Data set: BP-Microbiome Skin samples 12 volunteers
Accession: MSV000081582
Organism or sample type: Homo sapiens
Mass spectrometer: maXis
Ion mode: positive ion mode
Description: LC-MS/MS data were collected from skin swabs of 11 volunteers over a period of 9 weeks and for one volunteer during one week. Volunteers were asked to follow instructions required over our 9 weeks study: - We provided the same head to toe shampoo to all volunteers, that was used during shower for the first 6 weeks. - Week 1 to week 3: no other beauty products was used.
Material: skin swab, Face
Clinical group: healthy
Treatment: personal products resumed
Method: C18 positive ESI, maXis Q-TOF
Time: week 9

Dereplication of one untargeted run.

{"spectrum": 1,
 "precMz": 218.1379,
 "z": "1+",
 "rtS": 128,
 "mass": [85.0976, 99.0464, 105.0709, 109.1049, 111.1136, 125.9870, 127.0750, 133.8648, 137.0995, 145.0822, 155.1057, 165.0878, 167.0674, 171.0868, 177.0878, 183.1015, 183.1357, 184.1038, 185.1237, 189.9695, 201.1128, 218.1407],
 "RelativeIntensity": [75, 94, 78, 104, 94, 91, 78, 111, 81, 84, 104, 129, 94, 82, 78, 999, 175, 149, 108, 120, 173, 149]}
Ion formula C10H20NO4+; adduct and structure open.
Peak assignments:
- 218.1407 = C10H20NO4+ precursor
- 201.1128 = C10H17O4+ (loss of NH3)
- 183.1015 = C10H15O3+ (loss of H2O + NH3)
- 155.1057 = C9H15O2+ (loss of CH5NO2)
- 127.0750 = C7H11O2+ (loss of C3H9NO2)
- 105.0709 = C8H9+

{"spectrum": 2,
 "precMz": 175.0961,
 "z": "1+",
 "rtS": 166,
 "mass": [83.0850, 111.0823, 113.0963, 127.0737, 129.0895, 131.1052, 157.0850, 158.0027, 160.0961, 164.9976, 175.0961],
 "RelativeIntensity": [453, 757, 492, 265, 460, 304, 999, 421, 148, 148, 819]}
Likely formula C8H14O4 ([M+H]+, ion C8H15O4+).
Peak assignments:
- 175.0961 = C8H15O4+ precursor
- 157.0850 = C8H13O3+ (loss of H2O)
- 131.1052 = C7H15O2+ (loss of CO2)
- 129.0895 = C7H13O2+ (loss of CH2O2)
- 113.0963 = C7H13O+ (loss of CH2O3)
- 83.0850 = C6H11+ (loss of C2H4O4)
Structure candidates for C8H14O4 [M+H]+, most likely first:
- 2-Propylglutaric acid, CCCC(CCC(=O)O)C(=O)O (0.14)
- 5-[(1R)-1,2-dihydroxyethyl]-3-ethyloxolan-2-one, CCC1CC(C(O)CO)OC1=O (0.04)
- none of these (0.82)

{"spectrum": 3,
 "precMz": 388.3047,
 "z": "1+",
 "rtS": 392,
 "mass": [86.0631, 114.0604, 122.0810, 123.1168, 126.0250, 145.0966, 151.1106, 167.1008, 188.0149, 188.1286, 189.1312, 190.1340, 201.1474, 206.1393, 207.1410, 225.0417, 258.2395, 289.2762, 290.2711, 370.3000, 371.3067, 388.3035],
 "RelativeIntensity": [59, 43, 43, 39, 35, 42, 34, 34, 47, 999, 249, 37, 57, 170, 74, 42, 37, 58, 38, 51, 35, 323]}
Ion formula C19H43NNaO5+; adduct and structure open. Another ion of the same compound would help confirm this.
Peak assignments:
- 388.3035 = C19H43NNaO5+ precursor
- 206.1393 = C9H20NO4+
- 201.1474 = C11H21O3+
- 188.1286 = C9H18NO3+
- 122.0810 = C4H12NO3+

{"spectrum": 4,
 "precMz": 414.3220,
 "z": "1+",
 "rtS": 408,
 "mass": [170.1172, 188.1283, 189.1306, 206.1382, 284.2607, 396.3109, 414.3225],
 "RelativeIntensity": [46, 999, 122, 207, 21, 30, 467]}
Ion C23H44NO5+; neutral C23H43NO5, RDBE 3; structure open.
Peak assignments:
- 414.3225 = C23H44NO5+ precursor
- 206.1382 = C9H20NO4+
- 188.1283 = C9H18NO3+
- 170.1172 = C9H16NO2+

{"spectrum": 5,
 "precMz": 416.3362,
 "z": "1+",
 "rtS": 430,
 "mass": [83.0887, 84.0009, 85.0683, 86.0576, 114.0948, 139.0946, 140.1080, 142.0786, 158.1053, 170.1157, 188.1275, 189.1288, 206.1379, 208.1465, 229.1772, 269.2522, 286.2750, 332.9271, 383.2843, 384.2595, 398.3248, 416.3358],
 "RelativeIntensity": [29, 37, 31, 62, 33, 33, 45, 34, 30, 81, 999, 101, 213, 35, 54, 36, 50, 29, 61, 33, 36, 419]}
Likely formula C23H45NO5 ([M+H]+, ion C23H46NO5+). Class: Fatty Acyls.
Peak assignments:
- 416.3358 = C23H46NO5+ precursor
- 286.2750 = C17H36NO2+
- 206.1379 = C9H20NO4+
- 188.1275 = C9H18NO3+
- 140.1080 = C8H14NO+
Structure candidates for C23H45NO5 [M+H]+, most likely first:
- CCCCCCCCCCCCCC(=O)OCCCNC(=O)C(O)C(C)(C)CO (in silico) (0.14)
- none of these (0.86)

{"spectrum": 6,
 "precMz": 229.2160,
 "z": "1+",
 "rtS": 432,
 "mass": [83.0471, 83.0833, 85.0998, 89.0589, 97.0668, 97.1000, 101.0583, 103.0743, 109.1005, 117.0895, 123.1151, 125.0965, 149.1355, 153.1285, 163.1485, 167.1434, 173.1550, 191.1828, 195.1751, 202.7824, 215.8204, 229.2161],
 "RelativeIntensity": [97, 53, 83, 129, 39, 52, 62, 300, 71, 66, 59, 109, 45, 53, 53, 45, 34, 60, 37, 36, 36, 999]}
Ion formula C14H29O2+; adduct and structure open.
Peak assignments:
- 229.2161 = C14H29O2+ precursor
- 195.1751 = C13H23O+ (loss of CH6O)
- 173.1550 = C10H21O2+ (loss of C4H8)
- 167.1434 = C11H19O+ (loss of C3H10O)
- 163.1485 = C12H19+ (loss of C2H10O2)
- 125.0965 = C8H13O+
- 117.0895 = C6H13O2+
- 109.1005 = C8H13+
- 103.0743 = C5H11O2+
- 101.0583 = C5H9O2+
- 97.1000 = C7H13+
- 85.0998 = C6H13+
Structure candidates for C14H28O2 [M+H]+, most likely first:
- Methyl tridecanoate, CCCCCCCCCCCCC(=O)OC (0.37)
- Ethyl dodecanoate, CCCCCCCCCCCC(=O)OCC (0.10)
- Dodecyl acetate, CCCCCCCCCCCCOC(C)=O (0.05)
- none of these (0.48)

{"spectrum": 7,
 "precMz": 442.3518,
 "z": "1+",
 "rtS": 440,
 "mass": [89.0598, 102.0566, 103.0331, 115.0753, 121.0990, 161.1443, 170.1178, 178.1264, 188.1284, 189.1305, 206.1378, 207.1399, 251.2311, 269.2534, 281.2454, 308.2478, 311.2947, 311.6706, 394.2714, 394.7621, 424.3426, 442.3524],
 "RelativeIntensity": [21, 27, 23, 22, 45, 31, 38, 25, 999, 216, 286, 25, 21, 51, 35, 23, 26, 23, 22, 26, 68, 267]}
Likely formula C25H47NO5 ([M+H]+, ion C25H48NO5+). Class: Fatty Acyls.
Peak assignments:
- 442.3524 = C25H48NO5+ precursor
- 424.3426 = C25H46NO4+ (loss of H2O)
- 206.1378 = C9H20NO4+
- 188.1284 = C9H18NO3+

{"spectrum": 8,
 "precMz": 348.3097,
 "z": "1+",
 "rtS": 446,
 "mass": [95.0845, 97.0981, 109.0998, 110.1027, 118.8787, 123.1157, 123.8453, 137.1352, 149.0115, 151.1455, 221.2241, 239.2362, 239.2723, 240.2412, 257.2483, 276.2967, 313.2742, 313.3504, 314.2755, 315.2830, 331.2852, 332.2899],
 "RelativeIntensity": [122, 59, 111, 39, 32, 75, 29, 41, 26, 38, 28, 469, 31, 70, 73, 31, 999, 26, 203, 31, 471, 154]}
Level 3: C19H38O4 | [M+NH4]+ | MG 16:0 or isomer. The spectrum gives chain length, not branching or attachment site. Belongs to monoacylglycerol.
Peak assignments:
- 331.2852 = C19H39O4+ (loss of NH3)
- 313.2742 = C19H37O3+ (loss of H2O + NH3)
- 257.2483 = C16H33O2+ (loss of C3H9NO2)
- 239.2362 = C16H31O+
- 221.2241 = C16H29+
- 123.1157 = C9H15+
- 109.0998 = C8H13+
- 95.0845 = C7H11+

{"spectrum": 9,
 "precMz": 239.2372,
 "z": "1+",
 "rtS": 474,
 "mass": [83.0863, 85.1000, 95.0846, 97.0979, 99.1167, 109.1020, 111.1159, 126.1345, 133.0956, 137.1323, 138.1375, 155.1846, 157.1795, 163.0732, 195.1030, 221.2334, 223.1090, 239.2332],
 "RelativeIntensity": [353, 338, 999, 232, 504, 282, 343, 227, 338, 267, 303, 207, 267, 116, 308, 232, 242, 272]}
Ion formula C16H31O+; adduct and structure open.
Peak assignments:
- 137.1323 = C10H17+
- 111.1159 = C8H15+
- 109.1020 = C8H13+
- 99.1167 = C7H15+
- 95.0846 = C7H11+
- 85.1000 = C6H13+
- 83.0863 = C6H11+
